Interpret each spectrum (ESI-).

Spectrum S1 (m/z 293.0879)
233.0663:16[C9H13O7-] 191.0565:8[C7H11O6-] 125.0245:41[C6H5O3-] 115.0399:9[C5H7O3-] 113.0244:9[C5H5O3-] 101.0244:30[C4H5O3-] 99.0088:28[C4H3O3-] 97.0294:23[C5H5O2-] 89.0244:95[C3H5O3-] 85.0295:12[C4H5O2-] 73.0295:34[C3H5O2-] 71.0138:83[C3H3O2-] 69.0346:10[C4H5O-] 59.0138:100[C2H3O2-]
Which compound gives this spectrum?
Ion formula C11H17O9-; adduct and structure open. Likely class: Organooxygen compounds. (p = 0.94). CE 27.5.

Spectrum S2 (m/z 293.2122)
293.2122:100[C18H29O3- (precursor)] 287.8566:1 275.2008:1 249.2226:1[C17H29O-] 197.1185:3[C11H17O3-] 185.1183:9[C10H17O3-] 154.8938:1 149.0972:1[C10H13O-] 141.1283:1[C9H17O-] 125.0974:5[C8H13O-] 123.0819:1 97.0656:1 57.0343:1
Identity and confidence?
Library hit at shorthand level: FA 18:3;O | C18H30O3 | [M-H]-. Compound class: fatty acid. CE 27.5.

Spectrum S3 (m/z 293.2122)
293.2122:100[C18H29O3- (precursor)] 275.2016:5[C18H27O2-] 249.2224:3[C17H29O-] 195.1390:4[C12H19O2-] 179.1081:2[C11H15O2-] 177.1286:2[C12H17O-] 171.1024:5 167.1076:2[C10H15O2-] 139.1129:3[C9H15O-] 135.1182:1[C10H15-] 121.1024:2 113.0972:23[C7H13O-] 59.0137:2[C2H3O2-] 57.0345:6[C3H5O-]
What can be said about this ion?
Level 3: C18H30O3 | [M-H]- | FA 18:3;O or isomer. Class: fatty acid. CE 27.5.

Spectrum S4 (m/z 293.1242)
293.1242:100[C12H21O8- (precursor)] 173.0819:2 131.0714:65[C6H11O3-] 119.0350:8[C4H7O4-] 113.0609:3[C6H9O2-] 113.0243:9[C5H5O3-] 101.0244:15[C4H5O3-] 89.0244:21[C3H5O3-] 85.0659:15[C5H9O-] 85.0295:6[C4H5O2-] 71.0138:20[C3H3O2-] 59.0138:48[C2H3O2-]
What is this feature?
C12H21O8-; most likely C12H22O8 as [M-H]-. No structure assigned. (p = 0.99). CE 27.5.

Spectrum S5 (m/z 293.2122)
293.2123:60[C18H29O3- (precursor)] 276.2049:5 275.2015:100[C18H27O2-] 231.2116:5[C17H27-] 185.1183:3[C10H17O3-] 171.1026:69[C9H15O3-] 121.1023:34[C9H13-] 59.0137:3[C2H3O2-]
Identity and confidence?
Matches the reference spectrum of FA 18:3;O: C18H30O3, ion [M-H]-. Compound class: fatty acid. CE 27.5.

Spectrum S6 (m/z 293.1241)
293.1244:100[C12H21O8- (precursor)] 132.0748:3 131.0714:69[C6H11O3-] 119.0350:9[C4H7O4-] 115.0764:2 113.0606:5[C6H9O2-] 113.0245:8[C5H5O3-] 101.0245:15[C4H5O3-] 89.0244:22[C3H5O3-] 85.0658:16[C5H9O-] 85.0295:5[C4H5O2-] 71.0138:21[C3H3O2-] 69.0833:4 59.0138:54[C2H3O2-]
What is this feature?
Ion formula C12H21O8-; adduct and structure open. (p = 1.00). CE 27.5.

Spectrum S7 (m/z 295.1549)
295.1549:16[C16H23O5- (precursor)] 277.1447:77[C16H21O4-] 259.1332:9 233.1545:29[C15H21O2-] 215.1445:12[C15H19O-] 213.1491:15[C12H21O3-] 181.0871:100[C10H13O3-] 153.0924:10[C9H13O2-] 135.0817:18[C9H11O-] 109.0660:9[C7H9O-] 107.0505:9[C7H7O-] 85.0294:21[C4H5O2-] 83.0502:40[C5H7O-] 59.0138:40[C2H3O2-]
Which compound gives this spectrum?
C16H23O5-; most likely C16H24O5 as [M-H]-. No structure assigned. (p = 0.99). CE 27.5.

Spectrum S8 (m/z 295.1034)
295.1033:100[C11H19O9- (precursor)] 119.0350:17[C4H7O4-] 115.0402:4[C5H7O3-] 113.0245:13[C5H5O3-] 101.0244:21[C4H5O3-] 95.0140:2[C5H3O2-] 89.0245:39[C3H5O3-] 85.0296:8[C4H5O2-] 71.0138:36[C3H3O2-] 59.0138:77[C2H3O2-]
Identity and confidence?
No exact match. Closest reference: Trehalose, OCC1OC(OC2OC(CO)C(O)C(O)C2O)C(O)C(O)C1O ([M-H]- 341.1089), shifted by -46.0055 (-CH2O2). Formula C11H20O9, [M-H]-. CE 27.5.

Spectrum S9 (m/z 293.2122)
293.2122:100[C18H29O3- (precursor)] 275.2016:8[C18H27O2-] 256.1319:4 239.1272:1 228.1365:1 224.1406:2 223.1339:10[C13H19O3-] 211.1330:1 205.1237:1 196.1465:4 195.1390:13[C12H19O2-] 179.1436:1[C12H19O-] 111.0812:1 59.0135:1[C2H3O2-]
Which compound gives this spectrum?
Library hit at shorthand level: FA 18:3;O | C18H30O3 | [M-H]-. Compound class: fatty acid. CE 27.5.

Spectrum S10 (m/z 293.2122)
293.2124:100[C18H29O3- (precursor)] 275.2018:4[C18H27O2-] 249.2219:2[C17H29O-] 235.1703:3 195.1393:4[C12H19O2-] 179.1078:3[C11H15O2-] 167.1080:3[C10H15O2-] 139.1133:2[C9H15O-] 113.0973:19[C7H13O-] 109.0660:1[C7H9O-] 97.0658:1 72.9177:1 59.0140:2[C2H3O2-] 57.0344:5[C3H5O-]
Identity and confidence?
[M-H]- of C18H30O3. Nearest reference: FA 18:3;O; the fit is partial. Compound class: fatty acid. CE 27.5.

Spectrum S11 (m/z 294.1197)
161.0454:14[C6H9O5-] 135.0452:6[C8H7O2-] 133.0145:20[C4H5O5-] 132.0304:14[C4H6NO4-] 119.0350:19[C4H7O4-] 115.0038:10[C4H3O4-] 113.0245:21[C5H5O3-] 101.0245:40[C4H5O3-] 95.0138:5[C5H3O2-] 89.0245:47[C3H5O3-] 85.0296:16[C4H5O2-] 73.0295:7[C3H5O2-] 71.0138:54[C3H3O2-] 59.0138:100[C2H3O2-]
What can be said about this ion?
Ion formula C11H20NO8-; adduct and structure open. (p = 0.96). CE 27.5.

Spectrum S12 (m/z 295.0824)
225.0403:14[C10H9O6-] 193.0504:13[C10H9O4-] 175.0960:7 153.0557:100[C8H9O3-] 127.0401:22[C6H7O3-] 121.0659:32[C8H9O-] 121.0297:10[C7H5O2-] 113.0245:43[C5H5O3-] 107.0503:10[C7H7O-] 101.0244:30[C4H5O3-] 93.0346:32[C6H5O-] 69.0345:32[C4H5O-] 68.9981:19[C3HO2-] 65.0396:8[C5H5-]
Which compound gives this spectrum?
C14H15O7-; most likely C14H16O7 as [M-H]-. No structure assigned. (p = 0.92). CE 27.5.
